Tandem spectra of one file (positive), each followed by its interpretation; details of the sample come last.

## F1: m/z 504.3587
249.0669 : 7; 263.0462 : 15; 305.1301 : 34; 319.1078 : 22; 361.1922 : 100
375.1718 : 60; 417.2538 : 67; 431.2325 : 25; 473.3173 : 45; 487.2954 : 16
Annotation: Unassigned. It comes off at 7.3 min.

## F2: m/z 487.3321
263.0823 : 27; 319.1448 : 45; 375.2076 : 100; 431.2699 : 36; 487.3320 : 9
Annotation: Likely formula C30H47O3P ([M+H]+, ion C30H48O3P+). It comes off at 7.5 min.
Peaks: 487.3320 C30H48O3P+ (precursor); 431.2699 C26H40O3P+ loss of C4H8; 375.2076 C22H32O3P+; 319.1448 C18H24O3P+; 263.0823 C14H16O3P+
Structure candidates for C30H47O3P [M+H]+, most likely first: CCP(=O)(Oc1ccc(C(C)(C)C)cc1C(C)(C)C)Oc1ccc(C(C)(C)C)cc1C(C)(C)C (in silico): 8%; bis(2,4-ditert-butyl-6-methylphenyl) hydrogen phosphite, Cc1cc(C(C)(C)C)cc(C(C)(C)C)c1OP(O)Oc1c(C)cc(C(C)(C)C)cc1C(C)(C)C: 6%; bis(2,4-ditert-butylphenyl) ethyl phosphite, CCOP(Oc1ccc(C(C)(C)C)cc1C(C)(C)C)Oc1ccc(C(C)(C)C)cc1C(C)(C)C: 4%; bis(2,6-ditert-butyl-4-methylphenyl) hydrogen phosphite, Cc1cc(C(C)(C)C)c(OP(O)Oc2c(C(C)(C)C)cc(C)cc2C(C)(C)C)c(C(C)(C)C)c1: 4%; something else: 78%

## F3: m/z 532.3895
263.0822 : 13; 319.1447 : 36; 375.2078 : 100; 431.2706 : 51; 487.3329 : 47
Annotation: Composition C32H55NO3P+; not identified further. Class: Benzene and substituted derivatives. It comes off at 7.5 min.
Peaks: 487.3329 C30H48O3P+ loss of C2H7N; 431.2706 C26H40O3P+; 375.2078 C22H32O3P+; 319.1447 C18H24O3P+; 263.0822 C14H16O3P+

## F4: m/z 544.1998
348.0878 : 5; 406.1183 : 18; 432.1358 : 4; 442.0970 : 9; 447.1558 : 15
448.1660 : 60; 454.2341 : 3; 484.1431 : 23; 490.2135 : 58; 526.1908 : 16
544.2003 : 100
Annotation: Unassigned. It comes off at 7.7 min.

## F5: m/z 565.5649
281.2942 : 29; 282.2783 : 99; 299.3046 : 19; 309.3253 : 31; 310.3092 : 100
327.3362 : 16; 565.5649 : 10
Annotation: Composition C36H73N2O2+; not identified further. Class: Fatty Acyls. It comes off at 7.9 min.
Peaks: 565.5649 C36H73N2O2+ (precursor); 327.3362 C20H43N2O+; 310.3092 C20H40NO+; 309.3253 C20H41N2+; 299.3046 C18H39N2O+; 282.2783 C18H36NO+; 281.2942 C18H37N2+

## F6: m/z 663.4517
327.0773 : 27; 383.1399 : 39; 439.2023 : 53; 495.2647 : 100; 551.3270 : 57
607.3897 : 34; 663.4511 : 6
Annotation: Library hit: Tris(2,4-di-tert-butylphenyl)phosphate; C42H63O4P; [M+H]+; CC(C)(C)c1ccc(OP(=O)(Oc2ccc(C(C)(C)C)cc2C(C)(C)C)Oc2ccc(C(C)(C)C)cc2C(C)(C)C)c(C(C)(C)C)c1. Belongs to Organic acids and derivatives / Organic phosphoric acids and derivatives. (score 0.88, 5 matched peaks). It comes off at 8.6 min.
Peaks: 663.4511 C42H64O4P+ (precursor); 607.3897 C38H56O4P+ loss of C4H8; 551.3270 C34H48O4P+; 495.2647 C30H40O4P+; 439.2023 C26H32O4P+; 383.1399 C22H24O4P+

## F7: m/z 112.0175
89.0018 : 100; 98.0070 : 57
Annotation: Not annotated. It comes off at 8.6 min.

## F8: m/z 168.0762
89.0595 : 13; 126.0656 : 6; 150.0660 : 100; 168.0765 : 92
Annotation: Composition C7H10N3O2+; not identified further. It comes off at 9.7 min.
Peaks: 168.0765 C7H10N3O2+ (precursor); 150.0660 C7H8N3O+ loss of H2O; 126.0656 C5H8N3O+ loss of C2H2O

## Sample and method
Source: Homo sapiens
Instrument: Q Exactive
Sample metadata: clinical group: no disease reported; extract: methanol-water (1:1); material: tooth powder; method: C18 reverse phase, ESI positive, Q Exactive
Dataset: phase2 1000 teeth
MassIVE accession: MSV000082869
